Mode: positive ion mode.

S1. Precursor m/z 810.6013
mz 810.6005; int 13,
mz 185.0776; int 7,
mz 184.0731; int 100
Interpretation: Ion C46H85NO8P+, likely [M+H]+ of C46H84NO8P; structure open. Likely class: Glycerophospholipids. Confidence 0.94. RT = 7.7 min.
Fragment ions: 184.0731 = C5H15NO4P+; 810.6005 = C46H85NO8P+ precursor

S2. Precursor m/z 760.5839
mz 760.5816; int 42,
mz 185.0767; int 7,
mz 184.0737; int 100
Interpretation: Ion C42H83NO8P+, likely [M+H]+ of C42H82NO8P; structure open. Likely class: Glycerophospholipids. Confidence 0.96. RT = 7.7 min.
Fragment ions: 184.0737 = C5H15NO4P+; 760.5816 = C42H83NO8P+ precursor

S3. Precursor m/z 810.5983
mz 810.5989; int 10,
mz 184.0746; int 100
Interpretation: Ion C46H85NO8P+, likely [M+H]+ of C46H84NO8P; structure open. Likely class: Glycerophospholipids. Confidence 0.94. RT = 7.8 min

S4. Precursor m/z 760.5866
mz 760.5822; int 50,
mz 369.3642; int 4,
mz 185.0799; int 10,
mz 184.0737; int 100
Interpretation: Level 3: PC 34:1 | C42H82NO8P | [M+H]+. RT = 8.3 min.
Fragment ions: 184.0737 = C5H15NO4P+; 760.5822 = C42H83NO8P+ precursor

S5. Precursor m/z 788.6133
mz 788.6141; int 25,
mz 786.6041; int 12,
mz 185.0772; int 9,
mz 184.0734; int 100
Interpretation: Ion C44H87NO8P+, likely [M+H]+ of C44H86NO8P; structure open. Likely class: Glycerophospholipids. Confidence 0.96. RT = 8.6 min.
Fragment ions: 184.0734 = C5H15NO4P+; 788.6141 = C44H87NO8P+ precursor

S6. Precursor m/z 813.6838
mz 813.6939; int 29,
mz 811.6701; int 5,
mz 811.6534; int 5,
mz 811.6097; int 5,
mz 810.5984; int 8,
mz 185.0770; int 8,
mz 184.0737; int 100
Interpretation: [M+H]+ of SM 42:2;O2, C47H93N2O6P. Confidence 0.90. RT = 8.7 min.
Fragment ions: 184.0737 = C5H15NO4P+; 813.6939 = C47H94N2O6P+ precursor

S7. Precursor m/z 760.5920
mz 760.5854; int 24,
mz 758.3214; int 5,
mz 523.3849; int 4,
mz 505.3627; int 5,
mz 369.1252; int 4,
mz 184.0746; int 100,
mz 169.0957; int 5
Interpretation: Level 3: PC 34:1 | C42H82NO8P | [M+H]+. RT = 8.7 min

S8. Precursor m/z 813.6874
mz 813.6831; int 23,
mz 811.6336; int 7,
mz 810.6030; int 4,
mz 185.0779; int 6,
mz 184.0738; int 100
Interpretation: sphingomyelin; SM 42:2;O2; C47H93N2O6P; [M+H]+. RT = 8.7 min.
Fragment ions: 184.0738 = C5H15NO4P+; 813.6831 = C47H94N2O6P+ precursor

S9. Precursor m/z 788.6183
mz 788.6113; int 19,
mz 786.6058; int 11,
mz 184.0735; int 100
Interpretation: Fragments are those of a phosphatidylcholine. Mass fits PC 36:1, C44H86NO8P, as [M+H]+. Only the total of carbons and double bonds is known. RT = 8.8 min.
Fragment ions: 184.0735 = C5H15NO4P+; 788.6113 = C44H87NO8P+ precursor

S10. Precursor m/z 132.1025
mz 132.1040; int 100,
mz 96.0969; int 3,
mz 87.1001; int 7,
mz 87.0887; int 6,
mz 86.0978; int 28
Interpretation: Ion C6H14NO2+, likely [M+H]+ of C6H13NO2; structure open. Likely class: Carboxylic acids and derivatives. Confidence 0.96. RT = 9.5 min.
Candidates for C6H13NO2 [M+H]+, with the chance of each: Leucine, CC(C)CC(N)C(=O)O 0.26; Isoleucine, CCC(C)C(N)C(=O)O 0.04; other 0.70
Fragment ions: 86.0978 = C5H12N+ (loss of CH2O2); 132.1040 = C6H14NO2+ precursor

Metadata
Source: Homo sapiens
Instrument: maXis
Preparation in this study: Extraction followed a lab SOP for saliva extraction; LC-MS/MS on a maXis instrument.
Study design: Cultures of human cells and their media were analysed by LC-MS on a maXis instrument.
Method: maXis
Material: cell culture
Title: Human cell cultures
